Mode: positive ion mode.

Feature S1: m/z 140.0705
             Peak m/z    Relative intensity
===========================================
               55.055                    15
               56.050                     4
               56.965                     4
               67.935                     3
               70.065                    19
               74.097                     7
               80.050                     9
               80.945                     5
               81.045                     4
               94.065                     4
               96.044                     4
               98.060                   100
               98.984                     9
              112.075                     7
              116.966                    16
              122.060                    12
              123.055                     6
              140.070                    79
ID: Ion formula C7H10NO2+; adduct and structure open. Retention 33 s.
Assigned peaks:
- 140.070 = precursor
- 122.060 = C7H8NO+ loss of H2O
- 112.075 = C6H10NO+ loss of CO
- 98.060 = C5H8NO+ loss of C2H2O
- 96.044 = C5H6NO+ loss of C2H4O
- 94.065 = C6H8N+ loss of CH2O2
- 80.050 = C5H6N+ loss of C2H4O2
- 70.065 = C4H8N+ loss of C3H2O2
- 55.055 = C4H7+ loss of C3H3NO2

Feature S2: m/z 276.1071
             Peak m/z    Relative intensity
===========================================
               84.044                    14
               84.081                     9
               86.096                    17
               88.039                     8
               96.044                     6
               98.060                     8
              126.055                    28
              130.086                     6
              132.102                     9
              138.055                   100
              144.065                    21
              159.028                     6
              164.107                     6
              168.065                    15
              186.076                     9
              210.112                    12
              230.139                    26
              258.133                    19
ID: Ion formula C11H18NO7+; adduct and structure open. Retention 29 s.
Possible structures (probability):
- CC(O)=NC1C2OCC(O2)C(O)C1OC(C)C(=O)O as [M+H]+ 18%
- N-Acetylmuramic Acid, CC(=O)NC1C(O)OC(CO)C(O)C1OC(C)C(=O)O as [M+H-H2O]+ 16%
- not listed 66%
Assigned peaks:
- 186.076 = C8H12NO4+ loss of C3H6O3
- 168.065 = C8H10NO3+
- 164.107 = C10H14NO+
- 159.028 = C6H7O5+
- 144.065 = C6H10NO3+
- 138.055 = C7H8NO2+
- 132.102 = C6H14NO2+
- 130.086 = C6H12NO2+
- 126.055 = C6H8NO2+
- 98.060 = C5H8NO+
- 96.044 = C5H6NO+
- 88.039 = C3H6NO2+
- 86.096 = C5H12N+
- 84.081 = C5H10N+
- 84.044 = C4H6NO+

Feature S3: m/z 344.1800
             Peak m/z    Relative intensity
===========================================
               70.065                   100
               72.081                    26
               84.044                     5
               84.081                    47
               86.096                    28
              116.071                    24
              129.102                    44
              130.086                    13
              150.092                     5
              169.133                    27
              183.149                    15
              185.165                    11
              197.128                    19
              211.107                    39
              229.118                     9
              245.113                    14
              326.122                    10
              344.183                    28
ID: C15H26N3O6+; most likely C15H25N3O6 as [M+H]+. No structure assigned. Retention 27 s.
Assigned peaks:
- 344.183 = precursor
- 245.113 = C10H17N2O5+ loss of C5H9NO
- 229.118 = C10H17N2O4+
- 211.107 = C10H15N2O3+
- 197.128 = C10H17N2O2+
- 185.165 = C10H21N2O+
- 183.149 = C10H19N2O+
- 169.133 = C9H17N2O+
- 150.092 = C9H12NO+
- 130.086 = C6H12NO2+
- 129.102 = C6H13N2O+
- 116.071 = C5H10NO2+
- 86.096 = C5H12N+
- 84.081 = C5H10N+
- 84.044 = C4H6NO+
- 72.081 = C4H10N+
- 70.065 = C4H8N+

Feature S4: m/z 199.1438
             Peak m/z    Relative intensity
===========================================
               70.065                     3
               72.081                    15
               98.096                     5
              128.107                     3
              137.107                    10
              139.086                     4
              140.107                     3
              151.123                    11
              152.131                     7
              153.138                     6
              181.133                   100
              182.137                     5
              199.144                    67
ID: Ion formula C10H19N2O2+; adduct and structure open. Retention 27 s.
Assigned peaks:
- 199.144 = precursor
- 181.133 = C10H17N2O+ loss of H2O
- 153.138 = C9H17N2+ loss of CH2O2
- 151.123 = C9H15N2+ loss of CH4O2
- 137.107 = C8H13N2+ loss of C2H6O2
- 98.096 = C6H12N+
- 72.081 = C4H10N+

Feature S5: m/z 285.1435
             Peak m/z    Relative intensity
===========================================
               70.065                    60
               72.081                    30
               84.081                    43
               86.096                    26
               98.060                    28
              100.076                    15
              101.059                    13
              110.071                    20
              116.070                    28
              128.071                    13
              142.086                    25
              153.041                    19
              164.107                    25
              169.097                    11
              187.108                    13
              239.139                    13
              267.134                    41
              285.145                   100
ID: Best ion formula, uncertain: C13H21N2O5+. Retention 27 s.
Assigned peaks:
- 285.145 = precursor
- 267.134 = C13H19N2O4+ loss of H2O
- 239.139 = C12H19N2O3+ loss of CH2O2
- 187.108 = C8H15N2O3+ loss of C5H6O2
- 169.097 = C8H13N2O2+
- 164.107 = C10H14NO+
- 142.086 = C7H12NO2+
- 128.071 = C6H10NO2+
- 116.070 = C5H10NO2+
- 101.059 = C5H9O2+
- 100.076 = C5H10NO+
- 98.060 = C5H8NO+
- 86.096 = C5H12N+
- 84.081 = C5H10N+
- 72.081 = C4H10N+
- 70.065 = C4H8N+

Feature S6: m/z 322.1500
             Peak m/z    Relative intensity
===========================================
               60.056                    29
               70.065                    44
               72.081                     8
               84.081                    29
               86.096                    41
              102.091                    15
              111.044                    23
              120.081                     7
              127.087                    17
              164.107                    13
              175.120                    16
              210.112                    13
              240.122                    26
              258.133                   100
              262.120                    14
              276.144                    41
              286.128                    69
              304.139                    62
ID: C13H24NO8+; most likely C13H23NO8 as [M+H]+. No structure assigned. Retention 32 s.
Assigned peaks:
- 304.139 = C13H22NO7+ loss of H2O
- 286.128 = C13H20NO6+ loss of 2 H2O
- 276.144 = C12H22NO6+ loss of CH2O2
- 258.133 = C12H20NO5+ loss of CH2O2 + H2O
- 240.122 = C12H18NO4+ loss of CH6O4
- 210.112 = C11H16NO3+
- 164.107 = C10H14NO+
- 120.081 = C8H10N+
- 111.044 = C6H7O2+
- 102.091 = C5H12NO+
- 86.096 = C5H12N+
- 84.081 = C5H10N+
- 72.081 = C4H10N+
- 70.065 = C4H8N+

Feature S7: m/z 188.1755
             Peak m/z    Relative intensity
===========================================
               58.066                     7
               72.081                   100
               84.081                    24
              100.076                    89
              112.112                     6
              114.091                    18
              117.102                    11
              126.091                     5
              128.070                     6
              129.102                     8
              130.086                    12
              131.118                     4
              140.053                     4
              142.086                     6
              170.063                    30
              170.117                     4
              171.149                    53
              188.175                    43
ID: [M+H]+ of N1-Acetylspermidine (C9H21N3O); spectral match. CC(=O)NCCCNCCCCN. Compound class: Organic acids and derivatives / Carboximidic acids and derivatives. Retention 15 s.
Assigned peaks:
- 188.175 = precursor
- 171.149 = C9H19N2O+ loss of NH3
- 131.118 = C6H15N2O+ (piece *CNCCCNC(C)=O)
- 129.102 = C6H13N2O+ (piece *CNCCCNC(C)=O)
- 117.102 = C5H13N2O+ (piece *NCCCNC(C)=O)
- 114.091 = C6H12NO+ loss of C3H10N2
- 112.112 = C7H14N+ loss of C2H8N2O
- 100.076 = C5H10NO+ (piece *CCCNC(C)=O)
- 84.081 = C5H10N+
- 72.081 = C4H10N+ (piece *CCCCN)
- 58.066 = C3H8N+

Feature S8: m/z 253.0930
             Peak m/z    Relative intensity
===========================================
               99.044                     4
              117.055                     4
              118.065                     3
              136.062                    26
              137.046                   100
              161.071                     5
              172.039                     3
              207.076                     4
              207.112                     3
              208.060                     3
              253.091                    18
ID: C10H13N4O4+; most likely C10H12N4O4 as [M+H]+. No structure assigned. Retention 23 s.
Possible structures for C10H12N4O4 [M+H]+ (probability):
- Deoxyinosine, O=c1[nH]cnc2c1ncn2C1CC(O)C(CO)O1 17%
- O=c1[nH]cnc2c1ncn2C1COC(CO)C1O 3%
- not listed 80%
Assigned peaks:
- 253.091 = precursor
- 161.071 = C9H9N2O+ loss of CH4N2O3
- 137.046 = C5H5N4O+
- 117.055 = C5H9O3+

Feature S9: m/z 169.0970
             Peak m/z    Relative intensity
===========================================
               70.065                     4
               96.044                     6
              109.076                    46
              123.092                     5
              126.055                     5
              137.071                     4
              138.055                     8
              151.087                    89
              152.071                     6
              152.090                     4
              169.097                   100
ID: Ion formula C8H13N2O2+; adduct and structure open. Likely class: Azoles. Retention 24 s.
Assigned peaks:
- 169.097 = precursor
- 152.071 = C8H10NO2+ loss of NH3
- 151.087 = C8H11N2O+ loss of H2O
- 138.055 = C7H8NO2+ loss of CH5N
- 137.071 = C7H9N2O+ loss of CH4O
- 126.055 = C6H8NO2+ loss of C2H5N
- 123.092 = C7H11N2+ loss of CH2O2
- 109.076 = C6H9N2+ loss of C2H4O2
- 96.044 = C5H6NO+ loss of C3H7NO
- 70.065 = C4H8N+ loss of C4H5NO2

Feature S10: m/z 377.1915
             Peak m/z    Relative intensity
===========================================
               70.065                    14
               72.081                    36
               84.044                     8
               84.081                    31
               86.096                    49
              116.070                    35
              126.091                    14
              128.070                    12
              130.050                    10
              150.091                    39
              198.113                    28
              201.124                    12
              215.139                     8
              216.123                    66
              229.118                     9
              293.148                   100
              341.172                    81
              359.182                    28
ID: C16H29N2O8+; most likely C16H28N2O8 as [M+H]+. No structure assigned. Likely class: Carboxylic acids and derivatives. Retention 33 s.
Possible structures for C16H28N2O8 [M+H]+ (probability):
- CC(C)C(NCC(=O)C(O)C(O)C(O)CO)C(=O)N1CCCC1C(=O)O (in silico) 9%
- CC(C)C(NCC1(O)OC(CO)C(O)C1O)C(=O)N1CCCC1C(=O)O (in silico) 5%
- not listed 86%
Assigned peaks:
- 359.182 = C16H27N2O7+ loss of H2O
- 341.172 = C16H25N2O6+ loss of 2 H2O
- 229.118 = C10H17N2O4+
- 216.123 = C10H18NO4+
- 215.139 = C10H19N2O3+
- 201.124 = C9H17N2O3+
- 198.113 = C10H16NO3+
- 150.091 = C9H12NO+
- 130.050 = C5H8NO3+
- 128.070 = C6H10NO2+
- 126.091 = C7H12NO+
- 116.070 = C5H10NO2+
- 86.096 = C5H12N+
- 84.081 = C5H10N+
- 84.044 = C4H6NO+
- 72.081 = C4H10N+
- 70.065 = C4H8N+

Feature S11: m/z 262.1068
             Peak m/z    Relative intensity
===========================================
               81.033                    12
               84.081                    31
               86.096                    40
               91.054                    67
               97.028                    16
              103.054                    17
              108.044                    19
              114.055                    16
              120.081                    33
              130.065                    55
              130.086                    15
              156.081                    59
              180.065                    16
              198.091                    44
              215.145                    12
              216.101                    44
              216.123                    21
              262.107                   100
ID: Ion formula C14H16NO4+; adduct and structure open. Likely class: Carboxylic acids and derivatives. Retention 32 s.
Assigned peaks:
- 262.107 = precursor
- 216.101 = C13H14NO2+ loss of CH2O2
- 198.091 = C13H12NO+ loss of CH2O2 + H2O
- 180.065 = C9H10NO3+ loss of C5H6O
- 156.081 = C11H10N+
- 130.086 = C6H12NO2+
- 130.065 = C9H8N+
- 120.081 = C8H10N+
- 114.055 = C5H8NO2+
- 108.044 = C6H6NO+
- 103.054 = C8H7+
- 97.028 = C5H5O2+
- 91.054 = C7H7+
- 84.081 = C5H10N+
- 81.033 = C5H5O+

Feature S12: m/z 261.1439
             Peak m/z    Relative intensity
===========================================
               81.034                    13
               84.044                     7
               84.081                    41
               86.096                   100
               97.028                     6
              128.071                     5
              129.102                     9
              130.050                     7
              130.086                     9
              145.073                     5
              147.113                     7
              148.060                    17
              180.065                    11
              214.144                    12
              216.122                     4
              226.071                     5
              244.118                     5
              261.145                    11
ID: [M+H]+ of C11H20N2O5. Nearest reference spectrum Leu-Glu, CC(C)CC(N)C(=O)NC(CCC(=O)O)C(=O)O; the fit is partial, so an isomer is as likely. Class: Organic acids and derivatives / Carboxylic acids and derivatives. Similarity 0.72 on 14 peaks. Retention 23 s.
Assigned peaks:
- 261.145 = precursor
- 148.060 = C5H10NO4+
- 147.113 = C6H15N2O2+
- 130.086 = C6H12NO2+
- 130.050 = C5H8NO3+
- 129.102 = C6H13N2O+
- 86.096 = C5H12N+
- 84.081 = C5H10N+
- 84.044 = C4H6NO+

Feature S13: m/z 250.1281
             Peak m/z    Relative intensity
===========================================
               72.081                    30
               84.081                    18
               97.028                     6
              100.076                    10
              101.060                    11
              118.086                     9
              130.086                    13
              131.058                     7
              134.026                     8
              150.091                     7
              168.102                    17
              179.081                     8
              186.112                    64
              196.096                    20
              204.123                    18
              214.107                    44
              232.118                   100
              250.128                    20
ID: C10H20NO6+; most likely C10H19NO6 as [M+H]+. No structure assigned. Retention 20 s.
Possible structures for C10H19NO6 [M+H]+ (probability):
- CC(C)C(NCC1(O)OCC(O)C1O)C(=O)O (in silico) 12%
- CC(C)C(NCC(=O)C(O)C(O)CO)C(=O)O 8%
- not listed 80%
Assigned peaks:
- 250.128 = precursor
- 232.118 = C10H18NO5+ loss of H2O
- 214.107 = C10H16NO4+ loss of 2 H2O
- 204.123 = C9H18NO4+ loss of CH2O2
- 196.096 = C10H14NO3+ loss of 3 H2O
- 186.112 = C9H16NO3+ loss of CH2O2 + H2O
- 168.102 = C9H14NO2+ loss of CH6O4
- 150.091 = C9H12NO+
- 130.086 = C6H12NO2+
- 118.086 = C5H12NO2+
- 101.060 = C5H9O2+
- 100.076 = C5H10NO+
- 97.028 = C5H5O2+
- 84.081 = C5H10N+
- 72.081 = C4H10N+

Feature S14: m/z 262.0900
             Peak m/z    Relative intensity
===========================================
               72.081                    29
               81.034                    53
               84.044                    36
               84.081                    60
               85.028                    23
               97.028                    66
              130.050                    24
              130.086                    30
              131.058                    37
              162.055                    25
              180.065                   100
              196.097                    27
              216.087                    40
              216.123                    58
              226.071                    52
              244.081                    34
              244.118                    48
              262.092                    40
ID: Ion formula C10H16NO7+; adduct and structure open. Retention 20 s.
Assigned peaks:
- 262.092 = precursor
- 244.081 = C10H14NO6+ loss of H2O
- 226.071 = C10H12NO5+ loss of 2 H2O
- 216.087 = C9H14NO5+ loss of CH2O2
- 180.065 = C9H10NO3+ loss of CH6O4
- 162.055 = C9H8NO2+
- 130.086 = C6H12NO2+
- 130.050 = C5H8NO3+
- 97.028 = C5H5O2+
- 85.028 = C4H5O2+
- 84.081 = C5H10N+
- 84.044 = C4H6NO+
- 81.034 = C5H5O+
- 72.081 = C4H10N+

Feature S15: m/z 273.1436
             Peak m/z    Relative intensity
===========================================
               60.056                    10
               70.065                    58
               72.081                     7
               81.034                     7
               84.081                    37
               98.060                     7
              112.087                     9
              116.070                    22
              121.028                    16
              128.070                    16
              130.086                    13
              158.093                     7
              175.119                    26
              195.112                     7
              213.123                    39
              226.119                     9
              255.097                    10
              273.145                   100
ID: Ion formula C12H21N2O5+; adduct and structure open. This ion alone may not settle the call. Retention 19 s.
Assigned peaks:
- 273.145 = precursor
- 213.123 = C10H17N2O3+ loss of C2H4O2
- 195.112 = C10H15N2O2+ loss of C2H6O3
- 130.086 = C6H12NO2+
- 128.070 = C6H10NO2+
- 121.028 = C7H5O2+
- 116.070 = C5H10NO2+
- 98.060 = C5H8NO+
- 84.081 = C5H10N+
- 81.034 = C5H5O+
- 72.081 = C4H10N+
- 70.065 = C4H8N+

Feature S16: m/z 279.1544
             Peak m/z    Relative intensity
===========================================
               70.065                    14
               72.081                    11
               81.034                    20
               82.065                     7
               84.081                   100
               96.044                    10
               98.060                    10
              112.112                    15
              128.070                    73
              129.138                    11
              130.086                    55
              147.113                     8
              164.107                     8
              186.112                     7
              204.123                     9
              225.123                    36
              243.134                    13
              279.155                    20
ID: C11H23N2O6+; most likely C11H22N2O6 as [M+H]+. No structure assigned. Likely class: Carboxylic acids and derivatives. Retention 16 s.
Possible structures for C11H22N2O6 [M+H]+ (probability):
- NC(CCCCNCC(=O)C(O)C(O)CO)C(=O)O 39%
- NC(CCCCNCC1(O)OCC(O)C1O)C(=O)O 17%
- not listed 44%
Assigned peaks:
- 279.155 = precursor
- 243.134 = C11H19N2O4+ loss of 2 H2O
- 225.123 = C11H17N2O3+ loss of 3 H2O
- 204.123 = C9H18NO4+ loss of C2H5NO2
- 186.112 = C9H16NO3+ loss of C2H7NO3
- 164.107 = C10H14NO+
- 147.113 = C6H15N2O2+
- 130.086 = C6H12NO2+
- 129.138 = C7H17N2+
- 128.070 = C6H10NO2+
- 112.112 = C7H14N+
- 98.060 = C5H8NO+
- 96.044 = C5H6NO+
- 84.081 = C5H10N+
- 82.065 = C5H8N+
- 81.034 = C5H5O+
- 72.081 = C4H10N+
- 70.065 = C4H8N+

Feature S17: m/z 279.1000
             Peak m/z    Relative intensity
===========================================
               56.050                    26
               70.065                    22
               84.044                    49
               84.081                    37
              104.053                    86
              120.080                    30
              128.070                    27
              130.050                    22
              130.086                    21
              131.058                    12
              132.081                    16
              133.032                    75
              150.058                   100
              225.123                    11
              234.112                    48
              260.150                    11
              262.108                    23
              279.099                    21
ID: [M+H]+ of C10H18N2O5S: gamma-Glutamylmethionine, CSCCC(NC(=O)CCC(N)C(=O)O)C(=O)O. Likely class: Carboxylic acids and derivatives. Retention 29 s.
Possible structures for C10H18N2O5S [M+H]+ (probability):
- gamma-Glutamylmethionine, CSCCC(NC(=O)CCC(N)C(=O)O)C(=O)O 91%
- not listed 9%
Assigned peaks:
- 279.099 = precursor
- 150.058 = C5H12NO2S+ (piece *NC(CCSC)C(=O)O)
- 133.032 = C5H9O2S+ (piece *C(CCSC)C(=O)O)
- 132.081 = C9H10N+
- 130.086 = C6H12NO2+
- 130.050 = C5H8NO3+ (piece *C(=O)CCC(N)C(=O)O)
- 128.070 = C6H10NO2+
- 120.080 = C8H10N+
- 104.053 = C4H10NS+
- 84.081 = C5H10N+
- 84.044 = C4H6NO+
- 70.065 = C4H8N+
- 56.050 = C3H6N+

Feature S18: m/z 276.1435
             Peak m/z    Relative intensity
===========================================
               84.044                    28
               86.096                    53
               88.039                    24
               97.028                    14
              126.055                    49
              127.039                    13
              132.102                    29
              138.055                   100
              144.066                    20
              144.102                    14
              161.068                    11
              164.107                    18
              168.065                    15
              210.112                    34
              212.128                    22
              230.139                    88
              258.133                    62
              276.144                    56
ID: Ion formula C12H22NO6+; adduct and structure open. Likely class: Carboxylic acids and derivatives. Retention 22 s.
Possible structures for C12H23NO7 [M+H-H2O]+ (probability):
- CC(C)CC(NC(C=O)C(O)C(O)C(O)CO)C(=O)O 25%
- CC(C)CC(NCC(=O)C(O)C(O)C(O)CO)C(=O)O 6%
- not listed 69%
Assigned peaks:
- 276.144 = precursor
- 258.133 = C12H20NO5+ loss of H2O
- 230.139 = C11H20NO4+ loss of CH2O2
- 212.128 = C11H18NO3+ loss of CH2O2 + H2O
- 210.112 = C11H16NO3+ loss of CH6O3
- 164.107 = C10H14NO+
- 144.102 = C7H14NO2+
- 144.066 = C6H10NO3+
- 138.055 = C7H8NO2+
- 132.102 = C6H14NO2+
- 127.039 = C6H7O3+
- 126.055 = C6H8NO2+
- 97.028 = C5H5O2+
- 88.039 = C3H6NO2+
- 86.096 = C5H12N+
- 84.044 = C4H6NO+

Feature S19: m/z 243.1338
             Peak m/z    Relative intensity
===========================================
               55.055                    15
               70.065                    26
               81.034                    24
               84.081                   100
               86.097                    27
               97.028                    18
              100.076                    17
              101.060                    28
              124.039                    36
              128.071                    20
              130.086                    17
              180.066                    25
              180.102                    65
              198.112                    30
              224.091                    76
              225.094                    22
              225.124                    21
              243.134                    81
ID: C11H19N2O4+; most likely C11H18N2O4 as [M+H]+. No structure assigned. Likely class: Carboxylic acids and derivatives. Retention 24 s.
Assigned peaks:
- 243.134 = precursor
- 225.124 = C11H17N2O3+ loss of H2O
- 198.112 = C10H16NO3+ loss of CH3NO
- 180.102 = C10H14NO2+ loss of CH5NO2
- 180.066 = C9H10NO3+ loss of C2H9NO
- 130.086 = C6H12NO2+
- 128.071 = C6H10NO2+
- 124.039 = C6H6NO2+
- 101.060 = C5H9O2+
- 100.076 = C5H10NO+
- 97.028 = C5H5O2+
- 86.097 = C5H12N+
- 84.081 = C5H10N+
- 81.034 = C5H5O+
- 70.065 = C4H8N+
- 55.055 = C4H7+

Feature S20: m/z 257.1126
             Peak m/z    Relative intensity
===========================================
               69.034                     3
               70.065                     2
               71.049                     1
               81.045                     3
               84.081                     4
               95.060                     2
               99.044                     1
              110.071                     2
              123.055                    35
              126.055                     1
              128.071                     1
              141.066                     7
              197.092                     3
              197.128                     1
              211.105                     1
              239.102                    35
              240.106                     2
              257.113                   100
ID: Ion formula C11H17N2O5+; adduct and structure open. Retention 20 s.
Assigned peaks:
- 257.113 = precursor
- 239.102 = C11H15N2O4+ loss of H2O
- 197.092 = C9H13N2O3+ loss of C2H4O2
- 141.066 = C6H9N2O2+
- 123.055 = C6H7N2O+
- 99.044 = C5H7O2+
- 95.060 = C5H7N2+
- 84.081 = C5H10N+
- 81.045 = C4H5N2+
- 70.065 = C4H8N+
- 69.034 = C4H5O+

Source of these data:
Sample origin: Mus musculus
Instrument: Q Exactive
Strain: C57BL/6N
Latitude and longitude as deposited: 42.06 N, 87.67 W
Extract: methanol-water (1:1)
Sleep: ad libitum
Time: pre sleep deprivation
Method: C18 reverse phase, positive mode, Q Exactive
Treatment: BBS (control)
Material: stool
Title: ONR Primary - Stool
Repository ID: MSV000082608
